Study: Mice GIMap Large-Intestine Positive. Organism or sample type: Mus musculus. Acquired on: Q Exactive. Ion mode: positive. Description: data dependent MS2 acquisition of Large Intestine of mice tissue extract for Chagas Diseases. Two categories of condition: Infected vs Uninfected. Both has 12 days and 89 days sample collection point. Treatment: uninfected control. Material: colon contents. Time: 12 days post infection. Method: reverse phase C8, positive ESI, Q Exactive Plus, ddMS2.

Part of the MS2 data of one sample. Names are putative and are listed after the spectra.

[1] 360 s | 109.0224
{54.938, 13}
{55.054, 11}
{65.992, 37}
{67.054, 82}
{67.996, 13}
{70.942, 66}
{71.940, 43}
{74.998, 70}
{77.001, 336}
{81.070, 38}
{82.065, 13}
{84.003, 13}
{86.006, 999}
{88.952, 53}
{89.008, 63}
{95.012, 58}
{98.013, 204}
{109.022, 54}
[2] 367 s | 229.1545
{55.055, 47} C4H7+
{67.054, 130} C5H7+
{69.034, 38}
{69.070, 98} C5H9+
{70.065, 638} C4H8N+
{71.049, 33}
{72.081, 144} C4H10N+
{72.937, 106}
{79.054, 48} C6H7+
{81.070, 185} C6H9+
{83.086, 33}
{84.044, 98} C4H6NO+
{84.081, 42} C5H10N+
{86.096, 671} C5H12N+
{91.054, 134} C7H7+
{93.070, 41} C7H9+
{95.086, 52} C7H11+
{105.070, 53} C8H9+
{107.085, 54} C8H11+
{109.101, 32}
{113.964, 123}
{115.050, 39}
{116.071, 999} C5H10NO2+
{116.963, 52}
{119.086, 80} C9H11+
{123.117, 48} C9H15+
{125.071, 38}
{133.101, 48} C10H13+ (CH8N2O3 lost)
{135.044, 35}
{147.117, 126}
{164.984, 183}
{181.098, 238} C9H13N2O2+ (C2H8O lost)
{183.114, 37}
{188.000, 165}
{211.108, 88}
{229.159, 319}
[3] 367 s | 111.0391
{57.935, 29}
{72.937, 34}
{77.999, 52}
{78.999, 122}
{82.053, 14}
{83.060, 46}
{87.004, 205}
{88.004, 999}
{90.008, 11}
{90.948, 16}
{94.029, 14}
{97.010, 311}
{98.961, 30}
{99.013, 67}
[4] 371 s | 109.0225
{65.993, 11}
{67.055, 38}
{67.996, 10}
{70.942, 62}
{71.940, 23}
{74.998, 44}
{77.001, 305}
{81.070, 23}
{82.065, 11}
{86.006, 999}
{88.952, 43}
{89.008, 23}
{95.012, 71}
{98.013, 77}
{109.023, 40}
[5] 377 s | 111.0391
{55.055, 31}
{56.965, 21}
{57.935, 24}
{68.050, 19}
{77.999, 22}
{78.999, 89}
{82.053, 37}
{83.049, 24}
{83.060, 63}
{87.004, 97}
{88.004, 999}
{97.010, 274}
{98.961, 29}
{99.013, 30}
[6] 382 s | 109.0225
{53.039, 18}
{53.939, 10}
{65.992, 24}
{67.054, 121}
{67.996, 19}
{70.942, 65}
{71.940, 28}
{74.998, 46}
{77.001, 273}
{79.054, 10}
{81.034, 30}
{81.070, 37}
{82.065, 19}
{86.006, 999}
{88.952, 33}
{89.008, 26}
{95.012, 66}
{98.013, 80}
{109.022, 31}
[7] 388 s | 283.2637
{55.055, 730} C4H7+
{57.070, 605} C4H9+
{67.054, 426} C5H7+
{69.070, 999} C5H9+
{71.086, 490} C5H11+
{72.937, 435}
{79.054, 256} C6H7+
{81.070, 743} C6H9+
{83.085, 529} C6H11+
{85.101, 358} C6H13+
{89.060, 490}
{91.054, 132} C7H7+
{93.070, 422} C7H9+
{95.086, 771} C7H11+
{97.101, 375} C7H13+
{107.086, 154} C8H11+
{109.101, 466} C8H13+
{113.964, 294}
{119.086, 136} C9H11+
{121.101, 367} C9H13+
{133.087, 144}
{135.117, 324} C10H15+
{149.133, 143} C11H17+
{151.062, 385}
{163.148, 126}
{190.872, 431}
{208.884, 896}
{213.889, 269}
{218.869, 259}
{231.900, 474}
{236.878, 238}
{241.884, 712}
{247.241, 409} C18H31+ (2 H2O lost)
{259.896, 111}
{265.253, 131} C18H33O+ (H2O lost)
{283.264, 127} precursor

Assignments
1 (109.0224): Unassigned.
2 (229.1545): C11H21N2O3+; most likely C11H20N2O3 as [M+H]+. No structure assigned. Class: Carboxylic acids and derivatives. (p = 0.98).
Chance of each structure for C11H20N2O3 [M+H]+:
  Leucylproline, CC(C)CC(N)C(=O)N1CCCC1C(=O)O 20%
  H-Ile-Pro-OH, CCC(C)C(N)C(=O)N1CCCC1C(=O)O 5%
  none of these 75%
3 (111.0391): No confident match or formula.
4 (109.0225): No annotation.
5 (111.0391): Unknown.
6 (109.0225): No confident match or formula.
7 (283.2637): Composition C18H35O2+; not identified further. (p = 1.00)
